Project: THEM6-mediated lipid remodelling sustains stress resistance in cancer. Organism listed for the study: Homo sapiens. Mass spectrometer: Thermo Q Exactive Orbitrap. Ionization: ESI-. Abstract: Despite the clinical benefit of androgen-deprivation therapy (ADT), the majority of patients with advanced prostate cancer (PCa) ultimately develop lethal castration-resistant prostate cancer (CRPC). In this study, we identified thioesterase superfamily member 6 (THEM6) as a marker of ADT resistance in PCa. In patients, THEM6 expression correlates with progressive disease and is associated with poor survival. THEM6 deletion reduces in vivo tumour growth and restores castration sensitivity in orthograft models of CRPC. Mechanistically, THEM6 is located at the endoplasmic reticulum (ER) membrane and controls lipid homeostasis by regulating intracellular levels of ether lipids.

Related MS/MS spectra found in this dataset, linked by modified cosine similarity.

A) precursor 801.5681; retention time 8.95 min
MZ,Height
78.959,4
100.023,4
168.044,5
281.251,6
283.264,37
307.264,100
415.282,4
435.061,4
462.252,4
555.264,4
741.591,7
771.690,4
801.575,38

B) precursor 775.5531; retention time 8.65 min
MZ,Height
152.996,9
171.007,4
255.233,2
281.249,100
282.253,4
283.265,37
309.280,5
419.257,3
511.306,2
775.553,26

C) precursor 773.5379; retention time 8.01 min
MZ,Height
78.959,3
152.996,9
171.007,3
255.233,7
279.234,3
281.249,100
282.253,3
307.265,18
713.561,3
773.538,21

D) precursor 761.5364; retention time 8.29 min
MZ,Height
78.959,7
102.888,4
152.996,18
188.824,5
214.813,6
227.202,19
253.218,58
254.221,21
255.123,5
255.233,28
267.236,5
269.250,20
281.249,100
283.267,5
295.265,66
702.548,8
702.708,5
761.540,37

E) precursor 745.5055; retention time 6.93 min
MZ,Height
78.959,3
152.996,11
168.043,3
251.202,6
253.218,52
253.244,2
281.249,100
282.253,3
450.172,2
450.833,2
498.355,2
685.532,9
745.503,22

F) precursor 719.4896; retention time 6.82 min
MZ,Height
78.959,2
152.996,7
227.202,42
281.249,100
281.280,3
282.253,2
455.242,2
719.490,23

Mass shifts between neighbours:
B - F: 56.063 (+C4H8)
B - E: 30.048 (+C2H6)
B - C: 2.015 (+H2)
A - B: 26.015 (+C2H2)
C - D: 12.002 (+C)

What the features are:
F: Level 3: PG 14:0_18:1 | C38H73O10P | [M-H]-. Chain lengths come from the fragments; sn-positions and double-bond positions are open.
B: PG 18:0_18:1, C42H81O10P, [M-H]-; phosphatidylglycerol (or its isomer BMP) by its class-specific fragments.
E: Head-group and chain ions give phosphatidylglycerol (or its isomer BMP): PG 16:1_18:1, C40H75O10P, [M-H]-.
C: Level 3: PG 18:1_18:1 | C42H79O10P | [M-H]-.
A: Assigned ions: 307.264 C20H35O2-, 283.264 C18H35O2-. C44H82O10P-; most likely C44H83O10P as [M-H]-. No structure assigned. Class: Glycerophospholipids.
D: Level 3: PG 35:1 | C41H79O10P | [M-H]-.
